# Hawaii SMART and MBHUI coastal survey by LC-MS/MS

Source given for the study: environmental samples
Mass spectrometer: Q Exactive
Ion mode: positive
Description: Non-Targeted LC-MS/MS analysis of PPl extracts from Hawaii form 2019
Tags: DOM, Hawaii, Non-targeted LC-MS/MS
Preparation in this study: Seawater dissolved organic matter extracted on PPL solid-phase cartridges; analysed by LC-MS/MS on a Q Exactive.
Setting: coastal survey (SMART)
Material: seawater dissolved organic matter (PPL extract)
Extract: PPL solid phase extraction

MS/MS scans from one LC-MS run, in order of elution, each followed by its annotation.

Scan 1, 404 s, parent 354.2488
87.045[16][C4H7O2+] 99.045[7][C5H7O2+] 103.076[6][C5H11O2+] 117.091[7][C6H13O2+] 131.070[37][C6H11O3+] 145.086[100][C7H13O3+] 273.149[3] 301.143[4] 319.154[7] 337.165[4] 337.227[4].
Assignment: C16H36NO7+; most likely C16H32O7 as [M+NH4]+. No structure assigned.

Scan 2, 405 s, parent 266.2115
79.055[13][C6H7+] 81.071[35][C6H9+] 91.055[6][C7H7+] 93.070[24][C7H9+] 95.086[32][C7H11+] 101.060[12][C5H9O2+] 105.070[13][C8H9+] 107.086[28][C8H11+] 109.102[9][C8H13+] 119.086[10][C9H11+] 121.101[10][C9H13+] 123.081[14][C8H11O+] 133.101[13][C10H13+] 135.117[6][C10H15+] 147.117[12][C11H15+] 175.112[5] 248.201[9][C16H26NO+] 266.211[100][C16H28NO2+ precursor].
Assignment: The ion is C16H28NO2+.

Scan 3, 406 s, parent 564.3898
79.055[8][C6H7+] 81.071[2][C6H9+] 93.071[2] 95.050[2] 95.086[4][C7H11+] 96.081[56][C6H10N+] 98.097[3][C6H12N+] 107.086[4][C8H11+] 109.102[2][C8H13+] 110.097[2] 119.086[2] 121.102[2] 123.081[4][C8H11O+] 151.076[2] 252.196[13][C15H26NO2+] 528.368[2] 546.379[10][C32H52NO6+] 564.390[100][C32H54NO7+ precursor].
Assignment: The ion is C32H54NO7+.

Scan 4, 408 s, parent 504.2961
93.070[4][C7H9+] 98.097[13][C6H12N+] 110.097[100][C7H12N+] 112.112[5][C7H14N+] 154.123[3] 486.287[9][C28H40NO6+] 504.295[14][C28H42NO7+ precursor].
Assignment: The ion is best explained as C28H42NO7+.

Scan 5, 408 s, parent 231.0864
87.008[5][C3H3O3+] 105.019[25][C3H5O4+] 111.008[6][C5H3O3+] 115.039[7][C5H7O3+] 129.018[31][C5H5O4+] 133.050[56][C5H9O4+] 139.003[13] 157.014[6][C6H5O5+] 157.050[100][C7H9O4+].
Assignment: C10H15O6+; most likely C10H14O6 as [M+H]+. No structure assigned.
Structure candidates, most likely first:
- 5-ethoxy-3-ethoxycarbonyl-3-hydroxy-5-oxopentanoic acid, CCOC(=O)CC(O)(CC(=O)O)C(=O)OCC as [M+H-H2O]+, p=7%
- CCOC(=O)CC(=O)CC(=O)C(=O)OCC as [M+H]+ (in silico), p=6%
- CCOC(=O)CC(O)(CC(=O)OCC)C(=O)O as [M+H-H2O]+, p=5%
- something else, p=82%

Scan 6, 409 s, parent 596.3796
86.097[4] 104.107[100][C5H14NO+] 132.102[19][C6H14NO2+] 596.380[92][C32H54NO9+ precursor].
Assignment: C32H54NO9+ fits the precursor and fragments; [M+H]+ of C32H53NO9. Structure not assigned.

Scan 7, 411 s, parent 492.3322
93.070[5][C7H9+] 95.086[5][C7H11+] 109.065[4][C7H9O+] 110.097[73][C7H12N+] 124.112[10][C8H14N+] 430.332[20][C27H44NO3+] 448.342[100][C27H46NO4+] 492.335[11][C28H46NO6+ precursor].
Assignment: The ion is C28H46NO6+.

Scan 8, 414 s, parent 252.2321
79.055[14][C6H7+] 81.071[37][C6H9+] 85.065[7][C5H9O+] 91.055[7][C7H7+] 93.070[29][C7H9+] 95.086[27][C7H11+] 105.070[13][C8H9+] 107.086[25][C8H11+] 109.102[19][C8H13+] 119.086[11][C9H11+] 121.101[12][C9H13+] 133.101[8][C10H13+] 135.117[11][C10H15+] 147.117[5] 149.133[9][C11H17+] 161.133[6] 234.157[5] 252.232[100][C16H30NO+ precursor].
Assignment: The ion is C16H30NO+.

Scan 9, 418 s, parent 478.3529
81.071[3][C6H9+] 89.060[4] 91.055[4][C7H7+] 93.071[6][C7H9+] 95.050[4][C6H7O+] 95.086[4][C7H11+] 107.086[5][C8H11+] 109.065[6][C7H9O+] 110.097[53][C7H12N+] 112.112[6][C7H14N+] 124.112[65][C8H14N+] 172.043[3] 218.048[6] 430.331[4] 442.337[6] 448.342[8][C27H46NO4+] 460.344[31][C28H46NO4+] 478.355[100][C28H48NO5+ precursor].
Assignment: The ion is C28H48NO5+.

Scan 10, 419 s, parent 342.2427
95.086[2][C7H11+] 105.070[2][C8H9+] 107.086[2][C8H11+] 119.086[2][C9H11+] 121.101[2][C9H13+] 124.076[5][C7H10NO+] 138.092[2][C8H12NO+] 147.117[3][C11H15+] 150.091[3][C9H12NO+] 162.092[2][C10H12NO+] 164.107[24][C10H14NO+] 178.123[3][C11H16NO+] 190.123[4][C12H16NO+] 216.138[6][C14H18NO+] 242.154[2][C16H20NO+] 307.155[2] 324.232[17][C22H30NO+] 342.243[100][C22H32NO2+ precursor].
Assignment: The ion is C22H32NO2+.

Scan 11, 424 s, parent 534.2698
98.097[100][C6H12N+] 107.050[8][C7H7O+] 112.112[3] 193.086[10][C11H13O3+] 287.128[13][C17H19O4+] 398.232[10][C24H32NO4+] 516.256[7] 534.269[29][C28H40NO9+ precursor].
Assignment: Level 4: C28H39NO9 | [M+H]+.

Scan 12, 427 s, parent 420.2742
98.097[100][C6H12N+] 181.122[3] 402.265[11][C24H36NO4+] 420.273[32][C24H38NO5+ precursor].
Assignment: The ion is C24H38NO5+.
